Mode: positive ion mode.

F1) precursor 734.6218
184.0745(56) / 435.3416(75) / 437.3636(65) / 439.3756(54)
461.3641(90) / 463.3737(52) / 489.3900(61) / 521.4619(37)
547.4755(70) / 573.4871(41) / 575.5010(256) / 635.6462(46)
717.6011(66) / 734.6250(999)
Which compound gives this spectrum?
C45H84NO6+; most likely C45H80O6 as [M+NH4]+. No structure assigned. Likely class: Glycerolipids. Confidence 0.94. Observed at 540 s.
Peak assignments: 184.0745 = C9H12O4+•; 437.3636 = C27H49O4+; 439.3756 = C27H51O4+; 461.3641 = C29H49O4+; 547.4755 = C35H63O4+; 573.4871 = C37H65O4+; 575.5010 = C37H67O4+; 717.6011 = C45H81O6+ (NH3 lost); 734.6250 = C45H84NO6+ (precursor)

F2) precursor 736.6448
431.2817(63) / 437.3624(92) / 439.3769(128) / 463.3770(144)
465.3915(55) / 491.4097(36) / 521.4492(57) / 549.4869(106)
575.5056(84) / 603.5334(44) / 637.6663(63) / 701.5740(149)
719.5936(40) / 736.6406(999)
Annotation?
triacylglycerol; TG 42:2; C45H82O6; [M+NH4]+. Sum composition; the individual chains are not resolved. Observed at 555 s.
Peak assignments: 437.3624 = C27H49O4+; 439.3769 = C27H51O4+; 463.3770 = C29H51O4+; 465.3915 = C29H53O4+; 491.4097 = C31H55O4+; 549.4869 = C35H65O4+; 575.5056 = C37H67O4+; 603.5334 = C39H71O4+; 736.6406 = C45H86NO6+ (precursor)

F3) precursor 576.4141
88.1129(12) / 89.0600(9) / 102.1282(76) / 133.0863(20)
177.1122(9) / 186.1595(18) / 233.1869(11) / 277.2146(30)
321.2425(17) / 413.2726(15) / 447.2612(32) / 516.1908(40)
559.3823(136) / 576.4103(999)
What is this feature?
Composition C30H58NO9+; not identified further. Confidence 0.96. Observed at 722 s.
Peak assignments: 89.0600 = C4H9O2+; 133.0863 = C6H13O3+; 177.1122 = C8H17O4+; 277.2146 = C18H29O2+; 413.2726 = C19H41O9+; 447.2612 = C22H39O9+; 559.3823 = C30H55O9+ (NH3 lost); 576.4103 = C30H58NO9+ (precursor)

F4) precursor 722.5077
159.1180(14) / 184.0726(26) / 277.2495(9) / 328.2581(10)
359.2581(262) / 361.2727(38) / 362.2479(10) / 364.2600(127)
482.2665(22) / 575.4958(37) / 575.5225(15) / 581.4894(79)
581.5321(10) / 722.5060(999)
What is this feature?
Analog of PE O-38:6; mass difference -28.0313, -C2H4. Ion C41H73NO7P+, neutral C41H72NO7P. The link is tentative. Observed at 378 s.
Peak assignments: 159.1180 = C12H15+; 184.0726 = C5H15NO4P+; 359.2581 = C23H35O3+; 361.2727 = C23H37O3+; 364.2600 = C18H39NO4P+; 482.2665 = C25H41NO6P+; 722.5060 = C41H73NO7P+ (precursor)

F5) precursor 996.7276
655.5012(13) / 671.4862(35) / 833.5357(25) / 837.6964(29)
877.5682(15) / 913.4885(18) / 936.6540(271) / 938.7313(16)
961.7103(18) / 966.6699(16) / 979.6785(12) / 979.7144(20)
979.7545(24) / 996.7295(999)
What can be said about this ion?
Lipid Hex2Cer 42:1;O2 (C54H103NO13, [M+Na]+); chains and positions are not fixed. This ion alone may not settle the call. Confidence 0.93. Observed at 487 s.
Peak assignments: 655.5012 = C34H71O11+; 979.7144 = C54H100NaO13+ (NH3 lost); 996.7295 = C54H103NNaO13+ (precursor)

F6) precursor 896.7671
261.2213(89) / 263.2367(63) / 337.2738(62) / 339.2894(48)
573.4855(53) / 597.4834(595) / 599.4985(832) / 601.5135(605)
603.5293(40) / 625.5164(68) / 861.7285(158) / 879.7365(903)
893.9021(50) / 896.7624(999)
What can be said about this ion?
Precursor ion composition C57H102NO6+; no structure assigned. Observed at 601 s.
Peak assignments: 261.2213 = C18H29O+; 263.2367 = C18H31O+; 337.2738 = C21H37O3+; 339.2894 = C21H39O3+; 573.4855 = C37H65O4+; 625.5164 = C41H69O4+; 861.7285 = C57H97O5+ (H2O + NH3 lost); 896.7624 = C57H102NO6+ (precursor)

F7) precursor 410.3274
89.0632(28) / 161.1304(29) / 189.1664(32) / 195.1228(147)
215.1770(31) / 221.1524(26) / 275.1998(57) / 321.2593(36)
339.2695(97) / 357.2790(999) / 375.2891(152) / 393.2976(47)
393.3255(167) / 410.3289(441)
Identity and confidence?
Formula C24H40O4, ion [M+NH4]+. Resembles Deoxycholic acid (C1CC2C3CCC4CC(O)CCC4(C)C3CC(O)C2(C)C1C(C)CCC(=O)O) but not peak for peak; possibly an isomer. Could also be ChenoDeoxyCholic acid (CC(CCC(=O)O)C1CCC2C3C(O)CC4CC(O)CCC4(C)C3CCC12C). Observed at 42 s.
Peak assignments: 221.1524 = C14H21O2+; 321.2593 = C24H33+ (H11NO4 lost); 339.2695 = C24H35O+ (H9NO3 lost); 357.2790 = C24H37O2+ (2 H2O + NH3 lost); 375.2891 = C24H39O3+ (H2O + NH3 lost); 410.3289 = C24H44NO4+ (precursor)

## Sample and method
Organism or sample type: Homo sapiens
Study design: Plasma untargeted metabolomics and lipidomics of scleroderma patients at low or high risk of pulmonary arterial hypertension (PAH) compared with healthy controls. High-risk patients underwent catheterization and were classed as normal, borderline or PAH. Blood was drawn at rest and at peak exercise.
Clinical group: healthy control
Treatment: rest
Material: plasma
Method: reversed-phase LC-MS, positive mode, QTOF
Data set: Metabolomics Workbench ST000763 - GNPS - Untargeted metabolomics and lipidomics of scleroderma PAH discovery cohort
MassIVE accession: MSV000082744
